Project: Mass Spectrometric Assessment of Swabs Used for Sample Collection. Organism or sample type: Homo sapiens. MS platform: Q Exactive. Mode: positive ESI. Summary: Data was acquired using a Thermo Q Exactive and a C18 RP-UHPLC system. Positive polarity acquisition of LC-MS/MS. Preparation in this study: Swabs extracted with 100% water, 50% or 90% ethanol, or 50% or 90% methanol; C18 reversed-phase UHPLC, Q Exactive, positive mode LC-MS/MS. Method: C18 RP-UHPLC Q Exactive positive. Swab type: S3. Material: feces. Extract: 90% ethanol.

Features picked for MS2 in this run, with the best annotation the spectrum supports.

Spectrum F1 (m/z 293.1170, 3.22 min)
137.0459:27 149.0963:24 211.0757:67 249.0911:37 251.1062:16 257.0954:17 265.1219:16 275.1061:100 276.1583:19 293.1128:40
Composition C19H17O3+; not identified further. (p = 1.00).
Peak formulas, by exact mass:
- 275.1061 C19H15O2+ loss of H2O
- 265.1219 C18H17O2+ loss of CO
- 257.0954 C19H13O+ loss of 2 H2O
- 251.1062 C17H15O2+ loss of C2H2O
- 249.0911 C17H13O2+ loss of C2H4O
- 211.0757 C14H11O2+ loss of C5H6O

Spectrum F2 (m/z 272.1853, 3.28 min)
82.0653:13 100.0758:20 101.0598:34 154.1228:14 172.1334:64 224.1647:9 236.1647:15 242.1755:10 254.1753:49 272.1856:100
Composition C14H26NO4+; not identified further. (p = 0.93).
Peak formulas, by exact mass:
- 272.1856 precursor
- 254.1753 C14H24NO3+ loss of H2O
- 242.1755 C13H24NO3+ loss of CH2O
- 236.1647 C14H22NO2+ loss of 2 H2O
- 224.1647 C13H22NO2+ loss of CH4O2
- 172.1334 C9H18NO2+
- 154.1228 C9H16NO+
- 101.0598 C5H9O2+
- 100.0758 C5H10NO+
- 82.0653 C5H8N+

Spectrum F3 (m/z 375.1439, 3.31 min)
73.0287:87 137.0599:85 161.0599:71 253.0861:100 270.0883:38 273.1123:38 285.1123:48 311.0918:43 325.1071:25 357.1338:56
Composition C20H23O7+; not identified further. (p = 0.99).
Peak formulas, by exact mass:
- 357.1338 C20H21O6+ loss of H2O
- 325.1071 C19H17O5+ loss of CH6O2
- 311.0918 C18H15O5+ loss of C2H8O2
- 285.1123 C17H17O4+ loss of C3H6O3
- 273.1123 C16H17O4+
- 270.0883 C16H14O4+•
- 253.0861 C16H13O3+
- 161.0599 C10H9O2+
- 137.0599 C8H9O2+
- 73.0287 C3H5O2+

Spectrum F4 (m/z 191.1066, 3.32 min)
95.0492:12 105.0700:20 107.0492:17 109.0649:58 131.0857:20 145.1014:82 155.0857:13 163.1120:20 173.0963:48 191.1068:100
Composition C12H15O2+; not identified further. (p = 1.00).
Peak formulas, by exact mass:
- 191.1068 precursor
- 173.0963 C12H13O+ loss of H2O
- 163.1120 C11H15O+ loss of CO
- 155.0857 C12H11+ loss of 2 H2O
- 145.1014 C11H13+ loss of CH2O2
- 131.0857 C10H11+ loss of C2H4O2
- 109.0649 C7H9O+ loss of C5H6O
- 107.0492 C7H7O+ loss of C5H8O
- 105.0700 C8H9+ loss of C4H6O2
- 95.0492 C6H7O+ loss of C6H8O

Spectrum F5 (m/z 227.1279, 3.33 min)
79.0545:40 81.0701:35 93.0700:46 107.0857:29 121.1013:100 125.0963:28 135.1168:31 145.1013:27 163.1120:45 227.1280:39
Likely formula C12H18O4 ([M+H]+, ion C12H19O4+). (p = 0.87).
Peak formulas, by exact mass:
- 227.1280 precursor
- 163.1120 C11H15O+ loss of CH2O2 + H2O
- 145.1013 C11H13+ loss of CH6O4
- 135.1168 C10H15+ loss of C2H4O4
- 107.0857 C8H11+
- 93.0700 C7H9+
- 81.0701 C6H9+
- 79.0545 C6H7+

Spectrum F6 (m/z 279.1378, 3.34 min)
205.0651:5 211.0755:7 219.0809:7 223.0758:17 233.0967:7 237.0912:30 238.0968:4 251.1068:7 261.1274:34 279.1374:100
Composition C19H19O2+; not identified further. (p = 1.00).
Peak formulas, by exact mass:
- 279.1374 precursor
- 261.1274 C19H17O+ loss of H2O
- 251.1068 C17H15O2+ loss of C2H4
- 237.0912 C16H13O2+ loss of C3H6
- 233.0967 C17H13O+ loss of C2H6O
- 223.0758 C15H11O2+ loss of C4H8
- 219.0809 C16H11O+ loss of C3H8O
- 211.0755 C14H11O2+ loss of C5H8
- 205.0651 C15H9O+ loss of C4H10O

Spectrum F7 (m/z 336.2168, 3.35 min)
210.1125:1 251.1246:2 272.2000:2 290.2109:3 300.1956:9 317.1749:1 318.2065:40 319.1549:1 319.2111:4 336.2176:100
Likely formula C19H29NO4 ([M+H]+, ion C19H30NO4+). (p = 0.87).
Peak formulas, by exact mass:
- 336.2176 precursor
- 318.2065 C19H28NO3+ loss of H2O
- 300.1956 C19H26NO2+ loss of 2 H2O
- 290.2109 C18H28NO2+ loss of CH2O2
- 272.2000 C18H26NO+ loss of CH2O2 + H2O
Possible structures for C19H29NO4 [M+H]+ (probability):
- Cinnabaramide A, CCCCCCC1C(=O)NC2(C(O)C3C=CCCC3)C(=O)OC12C (0.28)
- other (0.72)

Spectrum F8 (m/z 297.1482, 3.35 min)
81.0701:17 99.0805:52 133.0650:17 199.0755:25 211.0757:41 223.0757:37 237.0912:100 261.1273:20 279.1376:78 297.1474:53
Composition C19H21O3+; not identified further. (p = 1.00).
Peak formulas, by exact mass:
- 297.1474 precursor
- 279.1376 C19H19O2+ loss of H2O
- 261.1273 C19H17O+ loss of 2 H2O
- 237.0912 C16H13O2+ loss of C3H8O
- 223.0757 C15H11O2+ loss of C4H10O
- 211.0757 C14H11O2+ loss of C5H10O
- 199.0755 C13H11O2+ loss of C6H10O
- 133.0650 C9H9O+
- 99.0805 C6H11O+
- 81.0701 C6H9+

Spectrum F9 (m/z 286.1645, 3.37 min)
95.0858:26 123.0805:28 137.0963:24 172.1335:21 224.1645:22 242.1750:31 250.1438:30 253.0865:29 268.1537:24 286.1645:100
Composition C14H24NO5+; not identified further. (p = 0.99).
Peak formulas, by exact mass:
- 286.1645 precursor
- 268.1537 C14H22NO4+ loss of H2O
- 250.1438 C14H20NO3+ loss of 2 H2O
- 242.1750 C13H24NO3+ loss of CO2
- 224.1645 C13H22NO2+ loss of CH2O3
- 172.1335 C9H18NO2+
- 137.0963 C9H13O+
- 123.0805 C8H11O+
- 95.0858 C7H11+

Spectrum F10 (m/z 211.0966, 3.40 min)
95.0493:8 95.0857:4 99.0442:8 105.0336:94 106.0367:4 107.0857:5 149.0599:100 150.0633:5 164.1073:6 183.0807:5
Likely formula C11H14O4 ([M+H]+, ion C11H15O4+). (p = 0.95).
Peak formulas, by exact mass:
- 149.0599 C9H9O2+ loss of C2H6O2
- 107.0857 C8H11+
- 105.0336 C7H5O+
- 99.0442 C5H7O2+
- 95.0857 C7H11+
- 95.0493 C6H7O+
Possible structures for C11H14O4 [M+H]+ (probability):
- 2-(2-Hydroxyethoxy)ethyl benzoate, O=C(OCCOCCO)c1ccccc1 (0.37)
- other (0.63)

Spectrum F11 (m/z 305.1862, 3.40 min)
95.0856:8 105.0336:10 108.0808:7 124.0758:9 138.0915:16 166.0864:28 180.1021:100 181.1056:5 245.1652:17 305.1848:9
Composition C17H25N2O3+; not identified further. (p = 0.98).
Peak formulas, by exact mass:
- 305.1848 precursor
- 245.1652 C15H21N2O+ loss of C2H4O2
- 180.1021 C10H14NO2+
- 166.0864 C9H12NO2+
- 138.0915 C8H12NO+
- 124.0758 C7H10NO+
- 108.0808 C7H10N+
- 105.0336 C7H5O+
- 95.0856 C7H11+

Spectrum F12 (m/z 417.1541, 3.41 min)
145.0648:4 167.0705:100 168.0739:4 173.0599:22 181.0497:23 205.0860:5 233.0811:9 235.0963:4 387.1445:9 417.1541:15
Composition C22H25O8+; not identified further. (p = 0.99).
Peak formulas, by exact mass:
- 417.1541 precursor
- 387.1445 C21H23O7+ loss of CH2O
- 235.0963 C13H15O4+
- 233.0811 C13H13O4+
- 205.0860 C12H13O3+
- 181.0497 C9H9O4+
- 173.0599 C11H9O2+
- 167.0705 C9H11O3+
- 145.0648 C10H9O+
